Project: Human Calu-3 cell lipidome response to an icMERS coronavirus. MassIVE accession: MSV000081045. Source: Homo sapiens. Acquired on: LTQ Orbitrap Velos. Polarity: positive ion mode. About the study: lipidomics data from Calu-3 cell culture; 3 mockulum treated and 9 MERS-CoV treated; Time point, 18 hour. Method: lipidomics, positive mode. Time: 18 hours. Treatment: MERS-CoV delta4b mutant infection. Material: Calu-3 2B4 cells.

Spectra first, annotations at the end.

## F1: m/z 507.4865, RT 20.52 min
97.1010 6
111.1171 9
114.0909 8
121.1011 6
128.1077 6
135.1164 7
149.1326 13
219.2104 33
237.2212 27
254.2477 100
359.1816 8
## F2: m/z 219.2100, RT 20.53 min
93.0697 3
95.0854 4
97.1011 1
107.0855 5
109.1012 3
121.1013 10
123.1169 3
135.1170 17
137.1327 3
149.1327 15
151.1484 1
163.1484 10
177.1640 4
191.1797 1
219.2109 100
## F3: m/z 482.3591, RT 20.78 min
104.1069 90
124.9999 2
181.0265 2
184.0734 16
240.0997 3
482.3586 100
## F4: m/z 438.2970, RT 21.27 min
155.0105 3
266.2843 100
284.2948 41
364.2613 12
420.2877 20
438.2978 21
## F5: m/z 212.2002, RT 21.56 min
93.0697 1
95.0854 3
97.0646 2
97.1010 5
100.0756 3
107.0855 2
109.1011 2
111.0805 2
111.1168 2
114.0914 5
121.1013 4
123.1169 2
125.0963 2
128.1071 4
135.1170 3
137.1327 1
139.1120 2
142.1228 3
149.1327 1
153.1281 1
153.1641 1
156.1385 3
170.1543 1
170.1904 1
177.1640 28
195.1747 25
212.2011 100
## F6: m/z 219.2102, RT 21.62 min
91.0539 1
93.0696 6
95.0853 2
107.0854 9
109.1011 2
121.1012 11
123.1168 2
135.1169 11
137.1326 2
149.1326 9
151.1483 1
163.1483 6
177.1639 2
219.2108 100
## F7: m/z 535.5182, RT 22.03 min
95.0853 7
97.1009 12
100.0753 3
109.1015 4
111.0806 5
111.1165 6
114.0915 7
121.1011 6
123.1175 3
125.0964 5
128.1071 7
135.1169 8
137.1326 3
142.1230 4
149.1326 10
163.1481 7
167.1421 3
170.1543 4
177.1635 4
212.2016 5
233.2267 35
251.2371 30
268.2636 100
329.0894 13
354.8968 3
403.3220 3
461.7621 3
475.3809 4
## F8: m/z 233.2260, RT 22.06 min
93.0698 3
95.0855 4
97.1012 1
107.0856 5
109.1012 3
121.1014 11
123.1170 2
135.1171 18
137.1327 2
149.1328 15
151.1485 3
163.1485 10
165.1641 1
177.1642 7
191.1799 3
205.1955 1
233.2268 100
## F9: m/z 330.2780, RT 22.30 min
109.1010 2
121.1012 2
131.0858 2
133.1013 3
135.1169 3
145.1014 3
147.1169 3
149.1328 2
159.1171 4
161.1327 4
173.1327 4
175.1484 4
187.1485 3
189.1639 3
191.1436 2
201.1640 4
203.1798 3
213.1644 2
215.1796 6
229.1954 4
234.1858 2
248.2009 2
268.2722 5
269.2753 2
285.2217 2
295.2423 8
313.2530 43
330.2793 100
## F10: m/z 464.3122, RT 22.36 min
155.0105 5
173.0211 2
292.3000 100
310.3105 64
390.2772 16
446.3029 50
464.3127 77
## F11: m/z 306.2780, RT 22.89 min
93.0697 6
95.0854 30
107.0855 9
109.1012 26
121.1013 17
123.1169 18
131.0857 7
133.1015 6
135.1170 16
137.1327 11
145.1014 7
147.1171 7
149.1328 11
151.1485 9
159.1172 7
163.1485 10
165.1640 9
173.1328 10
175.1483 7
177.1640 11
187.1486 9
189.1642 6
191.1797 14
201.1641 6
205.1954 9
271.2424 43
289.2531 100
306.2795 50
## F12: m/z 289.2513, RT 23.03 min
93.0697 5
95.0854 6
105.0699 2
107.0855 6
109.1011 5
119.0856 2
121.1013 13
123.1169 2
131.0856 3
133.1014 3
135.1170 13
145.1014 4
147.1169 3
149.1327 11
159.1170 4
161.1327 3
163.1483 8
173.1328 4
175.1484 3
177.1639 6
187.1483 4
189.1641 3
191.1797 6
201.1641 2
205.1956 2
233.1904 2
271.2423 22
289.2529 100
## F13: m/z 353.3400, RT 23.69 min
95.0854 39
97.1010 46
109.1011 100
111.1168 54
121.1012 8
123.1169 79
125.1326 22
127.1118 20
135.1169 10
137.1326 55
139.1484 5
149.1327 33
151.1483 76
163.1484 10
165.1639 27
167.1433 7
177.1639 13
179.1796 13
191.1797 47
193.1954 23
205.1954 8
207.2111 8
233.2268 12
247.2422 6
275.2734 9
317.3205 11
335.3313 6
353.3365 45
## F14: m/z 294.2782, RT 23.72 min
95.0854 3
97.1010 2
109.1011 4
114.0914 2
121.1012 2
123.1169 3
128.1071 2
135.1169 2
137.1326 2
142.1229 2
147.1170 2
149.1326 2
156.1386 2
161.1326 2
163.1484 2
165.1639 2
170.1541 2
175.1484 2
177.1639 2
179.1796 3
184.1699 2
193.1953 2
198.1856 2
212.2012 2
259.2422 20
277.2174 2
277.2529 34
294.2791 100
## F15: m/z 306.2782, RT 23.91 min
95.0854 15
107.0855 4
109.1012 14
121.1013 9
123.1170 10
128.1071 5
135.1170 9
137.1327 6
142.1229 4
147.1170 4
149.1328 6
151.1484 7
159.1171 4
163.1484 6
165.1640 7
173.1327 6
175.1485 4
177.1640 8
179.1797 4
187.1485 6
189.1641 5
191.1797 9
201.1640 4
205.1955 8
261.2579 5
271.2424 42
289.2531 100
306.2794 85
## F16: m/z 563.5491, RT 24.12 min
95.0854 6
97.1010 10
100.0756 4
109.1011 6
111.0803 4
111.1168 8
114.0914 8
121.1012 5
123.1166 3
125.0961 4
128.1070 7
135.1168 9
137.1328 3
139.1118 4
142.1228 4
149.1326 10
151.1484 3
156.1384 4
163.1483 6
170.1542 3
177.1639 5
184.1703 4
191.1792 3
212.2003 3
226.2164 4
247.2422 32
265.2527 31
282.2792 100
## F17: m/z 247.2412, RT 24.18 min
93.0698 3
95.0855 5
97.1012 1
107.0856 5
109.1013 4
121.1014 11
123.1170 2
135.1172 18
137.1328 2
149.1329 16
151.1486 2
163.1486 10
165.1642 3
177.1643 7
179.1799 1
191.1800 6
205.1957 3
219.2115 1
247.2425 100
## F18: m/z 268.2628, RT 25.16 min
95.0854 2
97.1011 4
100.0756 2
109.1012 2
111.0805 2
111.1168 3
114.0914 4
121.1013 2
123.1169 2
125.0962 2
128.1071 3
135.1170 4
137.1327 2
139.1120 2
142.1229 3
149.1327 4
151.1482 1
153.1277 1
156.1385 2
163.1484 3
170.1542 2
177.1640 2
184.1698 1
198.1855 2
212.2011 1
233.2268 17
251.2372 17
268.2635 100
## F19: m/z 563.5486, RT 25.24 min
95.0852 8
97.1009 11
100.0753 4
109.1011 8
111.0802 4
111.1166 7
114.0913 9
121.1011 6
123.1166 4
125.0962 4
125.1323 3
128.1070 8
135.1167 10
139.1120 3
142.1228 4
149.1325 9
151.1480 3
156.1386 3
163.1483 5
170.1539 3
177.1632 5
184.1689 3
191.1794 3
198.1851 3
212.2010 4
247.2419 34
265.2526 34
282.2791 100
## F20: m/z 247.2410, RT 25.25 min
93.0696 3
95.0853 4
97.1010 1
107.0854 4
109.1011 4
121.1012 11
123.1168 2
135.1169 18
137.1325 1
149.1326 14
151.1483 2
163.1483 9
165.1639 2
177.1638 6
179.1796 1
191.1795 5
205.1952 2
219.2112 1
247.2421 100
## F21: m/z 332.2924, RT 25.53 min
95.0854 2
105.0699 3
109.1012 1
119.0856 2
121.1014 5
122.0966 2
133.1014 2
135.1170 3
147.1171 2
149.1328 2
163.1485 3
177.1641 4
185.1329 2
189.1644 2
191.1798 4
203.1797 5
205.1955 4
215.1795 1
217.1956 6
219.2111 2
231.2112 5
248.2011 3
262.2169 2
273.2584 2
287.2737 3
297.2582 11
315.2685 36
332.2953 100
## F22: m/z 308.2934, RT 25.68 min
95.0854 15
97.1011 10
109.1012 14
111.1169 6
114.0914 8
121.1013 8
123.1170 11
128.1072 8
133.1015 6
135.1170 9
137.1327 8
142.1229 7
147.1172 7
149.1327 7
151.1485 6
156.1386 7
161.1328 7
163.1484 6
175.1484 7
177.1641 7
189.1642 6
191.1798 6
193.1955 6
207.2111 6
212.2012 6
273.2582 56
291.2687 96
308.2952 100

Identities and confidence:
F1 (507.4865): Composition C32H63N2O2+; not identified further.
Assigned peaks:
97.1010 = C7H13+
111.1171 = C8H15+
114.0909 = C6H12NO+
121.1011 = C9H13+
128.1077 = C7H14NO+
135.1164 = C10H15+
149.1326 = C11H17+
219.2104 = C16H27+
237.2212 = C16H29O+
254.2477 = C16H32NO+
F2 (219.2100): Composition C16H27+; not identified further.
Assigned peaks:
93.0697 = C7H9+
95.0854 = C7H11+
97.1011 = C7H13+
107.0855 = C8H11+
109.1012 = C8H13+
121.1013 = C9H13+ (loss of C7H14)
123.1169 = C9H15+ (loss of C7H12)
135.1170 = C10H15+ (loss of C6H12)
137.1327 = C10H17+ (loss of C6H10)
149.1327 = C11H17+ (loss of C5H10)
151.1484 = C11H19+ (loss of C5H8)
163.1484 = C12H19+ (loss of C4H8)
177.1640 = C13H21+ (loss of C3H6)
191.1797 = C14H23+ (loss of C2H4)
219.2109 = C16H27+ (precursor)
F3 (482.3591): LPC O-16:0, C24H52NO6P, [M+H]+ (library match). Alternative with the same formula: PC O-16:0. Belongs to ether lysophosphatidylcholine.
Assigned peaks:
104.1069 = C5H14NO+
124.9999 = C2H6O4P+
181.0265 = C5H10O5P+
184.0734 = C5H15NO4P+
240.0997 = C8H19NO5P+
482.3586 = C24H53NO6P+ (precursor)
F4 (438.2970): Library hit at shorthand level: LPE O-16:1 | C21H44NO6P | [M+H]+.
Assigned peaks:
155.0105 = C3H8O5P+
266.2843 = C18H36N+
284.2948 = C18H38NO+
364.2613 = C18H39NO4P+ (loss of C3H6O2)
420.2877 = C21H43NO5P+ (loss of H2O)
438.2978 = C21H45NO6P+ (precursor)
F5 (212.2002): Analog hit: delta-Tridecalactone | CCCCCCCCC1CCCC(=O)O1 | [M+H]+ | delta -0.9840 | +HN -O. That gives C13H25NO ([M+H]+). Most simply O replaced by NH (such as acid to amide), position undetermined. The link is tentative.
Assigned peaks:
95.0854 = C7H11+
97.1010 = C7H13+
100.0756 = C5H10NO+
107.0855 = C8H11+
109.1011 = C8H13+
111.1168 = C8H15+
114.0914 = C6H12NO+ (loss of C7H14)
123.1169 = C9H15+ (loss of C4H11NO)
125.0963 = C8H13O+ (loss of C5H13N)
128.1071 = C7H14NO+ (loss of C6H12)
135.1170 = C10H15+ (loss of C3H11NO)
137.1327 = C10H17+ (loss of C3H9NO)
139.1120 = C9H15O+ (loss of C4H11N)
142.1228 = C8H16NO+ (loss of C5H10)
149.1327 = C11H17+ (loss of C2H9NO)
153.1281 = C10H17O+ (loss of C3H9N)
156.1385 = C9H18NO+ (loss of C4H8)
170.1543 = C10H20NO+ (loss of C3H6)
177.1640 = C13H21+ (loss of H2O + NH3)
195.1747 = C13H23O+ (loss of NH3)
212.2011 = C13H26NO+ (precursor)
F6 (219.2102): Composition C16H27+; not identified further.
Assigned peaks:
91.0539 = C7H7+
93.0696 = C7H9+
95.0853 = C7H11+
107.0854 = C8H11+
109.1011 = C8H13+
121.1012 = C9H13+ (loss of C7H14)
123.1168 = C9H15+ (loss of C7H12)
135.1169 = C10H15+ (loss of C6H12)
137.1326 = C10H17+ (loss of C6H10)
149.1326 = C11H17+ (loss of C5H10)
151.1483 = C11H19+ (loss of C5H8)
163.1483 = C12H19+ (loss of C4H8)
177.1639 = C13H21+ (loss of C3H6)
219.2108 = C16H27+ (precursor)
F7 (535.5182): Composition C34H67N2O2+; not identified further. Likely class: Fatty Acyls.
Assigned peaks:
95.0853 = C7H11+
97.1009 = C7H13+
111.0806 = C7H11O+
111.1165 = C8H15+
114.0915 = C6H12NO+
121.1011 = C9H13+
125.0964 = C8H13O+
128.1071 = C7H14NO+
135.1169 = C10H15+
142.1230 = C8H16NO+
149.1326 = C11H17+
163.1481 = C12H19+
177.1635 = C13H21+
212.2016 = C13H26NO+
233.2267 = C17H29+
251.2371 = C17H31O+
268.2636 = C17H34NO+
F8 (233.2260): Composition C17H29+; not identified further.
Assigned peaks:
93.0698 = C7H9+
95.0855 = C7H11+
97.1012 = C7H13+
107.0856 = C8H11+
109.1012 = C8H13+
121.1014 = C9H13+
123.1170 = C9H15+
135.1171 = C10H15+ (loss of C7H14)
137.1327 = C10H17+ (loss of C7H12)
149.1328 = C11H17+ (loss of C6H12)
151.1485 = C11H19+ (loss of C6H10)
163.1485 = C12H19+ (loss of C5H10)
165.1641 = C12H21+ (loss of C5H8)
177.1642 = C13H21+ (loss of C4H8)
191.1799 = C14H23+ (loss of C3H6)
205.1955 = C15H25+ (loss of C2H4)
233.2268 = C17H29+ (precursor)
F9 (330.2780): Composition C22H36NO+; not identified further.
Assigned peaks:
109.1010 = C8H13+
121.1012 = C9H13+
131.0858 = C10H11+
133.1013 = C10H13+
135.1169 = C10H15+
145.1014 = C11H13+
147.1169 = C11H15+
149.1328 = C11H17+
159.1171 = C12H15+
161.1327 = C12H17+
173.1327 = C13H17+
175.1484 = C13H19+
187.1485 = C14H19+
189.1639 = C14H21+
191.1436 = C13H19O+
201.1640 = C15H21+
203.1798 = C15H23+
213.1644 = C16H21+
215.1796 = C16H23+
229.1954 = C17H25+
234.1858 = C15H24NO+ (loss of C7H12)
248.2009 = C16H26NO+ (loss of C6H10)
285.2217 = C20H29O+ (loss of C2H7N)
295.2423 = C22H31+ (loss of H2O + NH3)
313.2530 = C22H33O+ (loss of NH3)
330.2793 = C22H36NO+ (precursor)
F10 (464.3122): Lipid LPE O-18:2 (C23H46NO6P, [M+H]+); chains and positions are not fixed.
Assigned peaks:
155.0105 = C3H8O5P+
292.3000 = C20H38N+
310.3105 = C20H40NO+
390.2772 = C20H41NO4P+ (loss of C3H6O2)
446.3029 = C23H45NO5P+ (loss of H2O)
464.3127 = C23H47NO6P+ (precursor)
F11 (306.2780): Composition C20H36NO+; not identified further.
Assigned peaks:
93.0697 = C7H9+
95.0854 = C7H11+
107.0855 = C8H11+
109.1012 = C8H13+
121.1013 = C9H13+
123.1169 = C9H15+
131.0857 = C10H11+
133.1015 = C10H13+
135.1170 = C10H15+
137.1327 = C10H17+
145.1014 = C11H13+
147.1171 = C11H15+
149.1328 = C11H17+
151.1485 = C11H19+
159.1172 = C12H15+
163.1485 = C12H19+
165.1640 = C12H21+
175.1483 = C13H19+
177.1640 = C13H21+
189.1642 = C14H21+
191.1797 = C14H23+
205.1954 = C15H25+
271.2424 = C20H31+ (loss of H2O + NH3)
289.2531 = C20H33O+ (loss of NH3)
306.2795 = C20H36NO+ (precursor)
F12 (289.2513): Likely formula C20H32O ([M+H]+, ion C20H33O+).
Assigned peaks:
93.0697 = C7H9+
95.0854 = C7H11+
105.0699 = C8H9+
107.0855 = C8H11+
109.1011 = C8H13+
119.0856 = C9H11+
121.1013 = C9H13+
123.1169 = C9H15+
131.0856 = C10H11+
133.1014 = C10H13+
135.1170 = C10H15+
145.1014 = C11H13+
147.1169 = C11H15+
149.1327 = C11H17+
159.1170 = C12H15+
161.1327 = C12H17+
163.1483 = C12H19+
173.1328 = C13H17+
175.1484 = C13H19+
177.1639 = C13H21+
187.1483 = C14H19+
189.1641 = C14H21+
191.1797 = C14H23+ (loss of C6H10O)
201.1641 = C15H21+ (loss of C5H12O)
205.1956 = C15H25+ (loss of C5H8O)
233.1904 = C16H25O+ (loss of C4H8)
271.2423 = C20H31+ (loss of H2O)
289.2529 = C20H33O+ (precursor)
F13 (353.3400): Likely formula C23H44O2 ([M+H]+, ion C23H45O2+).
Assigned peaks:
95.0854 = C7H11+
97.1010 = C7H13+
109.1011 = C8H13+
111.1168 = C8H15+
121.1012 = C9H13+
123.1169 = C9H15+
125.1326 = C9H17+
127.1118 = C8H15O+
135.1169 = C10H15+
137.1326 = C10H17+
139.1484 = C10H19+
149.1327 = C11H17+
151.1483 = C11H19+
163.1484 = C12H19+
165.1639 = C12H21+
167.1433 = C11H19O+
177.1639 = C13H21+
179.1796 = C13H23+
191.1797 = C14H23+
193.1954 = C14H25+
207.2111 = C15H27+
275.2734 = C20H35+ (loss of C3H10O2)
317.3205 = C23H41+ (loss of 2 H2O)
335.3313 = C23H43O+ (loss of H2O)
F14 (294.2782): Composition C19H36NO+; not identified further.
Assigned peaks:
95.0854 = C7H11+
97.1010 = C7H13+
109.1011 = C8H13+
114.0914 = C6H12NO+
121.1012 = C9H13+
123.1169 = C9H15+
128.1071 = C7H14NO+
135.1169 = C10H15+
137.1326 = C10H17+
142.1229 = C8H16NO+
147.1170 = C11H15+
149.1326 = C11H17+
156.1386 = C9H18NO+
161.1326 = C12H17+
163.1484 = C12H19+
165.1639 = C12H21+
170.1541 = C10H20NO+
177.1639 = C13H21+
179.1796 = C13H23+
184.1699 = C11H22NO+
193.1953 = C14H25+
198.1856 = C12H24NO+ (loss of C7H12)
212.2012 = C13H26NO+ (loss of C6H10)
259.2422 = C19H31+ (loss of H2O + NH3)
277.2529 = C19H33O+ (loss of NH3)
294.2791 = C19H36NO+ (precursor)
F15 (306.2782): Composition C20H36NO+; not identified further.
Assigned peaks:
95.0854 = C7H11+
107.0855 = C8H11+
109.1012 = C8H13+
121.1013 = C9H13+
123.1170 = C9H15+
128.1071 = C7H14NO+
135.1170 = C10H15+
137.1327 = C10H17+
149.1328 = C11H17+
151.1484 = C11H19+
159.1171 = C12H15+
163.1484 = C12H19+
165.1640 = C12H21+
175.1485 = C13H19+
177.1640 = C13H21+
179.1797 = C13H23+
189.1641 = C14H21+
191.1797 = C14H23+
205.1955 = C15H25+
261.2579 = C19H33+ (loss of CH3NO)
271.2424 = C20H31+ (loss of H2O + NH3)
289.2531 = C20H33O+ (loss of NH3)
306.2794 = C20H36NO+ (precursor)
F16 (563.5491): Composition C36H71N2O2+; not identified further. Likely class: Fatty Acyls.
Assigned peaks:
95.0854 = C7H11+
97.1010 = C7H13+
100.0756 = C5H10NO+
109.1011 = C8H13+
111.1168 = C8H15+
114.0914 = C6H12NO+
121.1012 = C9H13+
125.0961 = C8H13O+
128.1070 = C7H14NO+
135.1168 = C10H15+
142.1228 = C8H16NO+
149.1326 = C11H17+
156.1384 = C9H18NO+
163.1483 = C12H19+
177.1639 = C13H21+
226.2164 = C14H28NO+
247.2422 = C18H31+
265.2527 = C18H33O+
282.2792 = C18H36NO+
F17 (247.2412): Composition C18H31+; not identified further.
Assigned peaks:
93.0698 = C7H9+
95.0855 = C7H11+
97.1012 = C7H13+
107.0856 = C8H11+
109.1013 = C8H13+
121.1014 = C9H13+
123.1170 = C9H15+
135.1172 = C10H15+
137.1328 = C10H17+
149.1329 = C11H17+ (loss of C7H14)
151.1486 = C11H19+ (loss of C7H12)
163.1486 = C12H19+ (loss of C6H12)
165.1642 = C12H21+ (loss of C6H10)
177.1643 = C13H21+ (loss of C5H10)
179.1799 = C13H23+ (loss of C5H8)
191.1800 = C14H23+ (loss of C4H8)
205.1957 = C15H25+ (loss of C3H6)
247.2425 = C18H31+ (precursor)
F18 (268.2628): Composition C17H34NO+; not identified further.
Assigned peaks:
95.0854 = C7H11+
97.1011 = C7H13+
100.0756 = C5H10NO+
109.1012 = C8H13+
111.0805 = C7H11O+
111.1168 = C8H15+
114.0914 = C6H12NO+
121.1013 = C9H13+
123.1169 = C9H15+
125.0962 = C8H13O+
128.1071 = C7H14NO+
135.1170 = C10H15+
137.1327 = C10H17+
139.1120 = C9H15O+
142.1229 = C8H16NO+
151.1482 = C11H19+
153.1277 = C10H17O+
156.1385 = C9H18NO+
170.1542 = C10H20NO+ (loss of C7H14)
184.1698 = C11H22NO+ (loss of C6H12)
198.1855 = C12H24NO+ (loss of C5H10)
212.2011 = C13H26NO+ (loss of C4H8)
233.2268 = C17H29+ (loss of H2O + NH3)
251.2372 = C17H31O+ (loss of NH3)
268.2635 = C17H34NO+ (precursor)
F19 (563.5486): Composition C36H71N2O2+; not identified further. Likely class: Fatty Acyls.
Assigned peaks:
95.0852 = C7H11+
97.1009 = C7H13+
100.0753 = C5H10NO+
109.1011 = C8H13+
111.1166 = C8H15+
114.0913 = C6H12NO+
121.1011 = C9H13+
123.1166 = C9H15+
125.0962 = C8H13O+
128.1070 = C7H14NO+
135.1167 = C10H15+
142.1228 = C8H16NO+
149.1325 = C11H17+
163.1483 = C12H19+
177.1632 = C13H21+
247.2419 = C18H31+
265.2526 = C18H33O+
282.2791 = C18H36NO+
F20 (247.2410): Composition C18H31+; not identified further.
Assigned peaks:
93.0696 = C7H9+
95.0853 = C7H11+
97.1010 = C7H13+
107.0854 = C8H11+
109.1011 = C8H13+
121.1012 = C9H13+
123.1168 = C9H15+
135.1169 = C10H15+
137.1325 = C10H17+
149.1326 = C11H17+ (loss of C7H14)
151.1483 = C11H19+ (loss of C7H12)
163.1483 = C12H19+ (loss of C6H12)
165.1639 = C12H21+ (loss of C6H10)
177.1638 = C13H21+ (loss of C5H10)
179.1796 = C13H23+ (loss of C5H8)
191.1795 = C14H23+ (loss of C4H8)
205.1952 = C15H25+ (loss of C3H6)
247.2421 = C18H31+ (precursor)
F21 (332.2924): Composition C22H38NO+; not identified further. Likely class: Fatty Acyls.
Assigned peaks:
95.0854 = C7H11+
105.0699 = C8H9+
109.1012 = C8H13+
119.0856 = C9H11+
121.1014 = C9H13+
122.0966 = C8H12N+
133.1014 = C10H13+
135.1170 = C10H15+
147.1171 = C11H15+
149.1328 = C11H17+
163.1485 = C12H19+
177.1641 = C13H21+
189.1644 = C14H21+
191.1798 = C14H23+
203.1797 = C15H23+
205.1955 = C15H25+
215.1795 = C16H23+
217.1956 = C16H25+
219.2111 = C16H27+
231.2112 = C17H27+
248.2011 = C16H26NO+ (loss of C6H12)
262.2169 = C17H28NO+ (loss of C5H10)
273.2584 = C20H33+ (loss of C2H5NO)
287.2737 = C21H35+ (loss of CH3NO)
297.2582 = C22H33+ (loss of H2O + NH3)
315.2685 = C22H35O+ (loss of NH3)
332.2953 = C22H38NO+ (precursor)
F22 (308.2934): Composition C20H38NO+; not identified further.
Assigned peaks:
95.0854 = C7H11+
97.1011 = C7H13+
109.1012 = C8H13+
111.1169 = C8H15+
114.0914 = C6H12NO+
121.1013 = C9H13+
123.1170 = C9H15+
128.1072 = C7H14NO+
133.1015 = C10H13+
135.1170 = C10H15+
137.1327 = C10H17+
142.1229 = C8H16NO+
147.1172 = C11H15+
149.1327 = C11H17+
151.1485 = C11H19+
156.1386 = C9H18NO+
161.1328 = C12H17+
163.1484 = C12H19+
177.1641 = C13H21+
191.1798 = C14H23+
193.1955 = C14H25+
207.2111 = C15H27+
212.2012 = C13H26NO+ (loss of C7H12)
273.2582 = C20H33+ (loss of H2O + NH3)
291.2687 = C20H35O+ (loss of NH3)
308.2952 = C20H38NO+ (precursor)
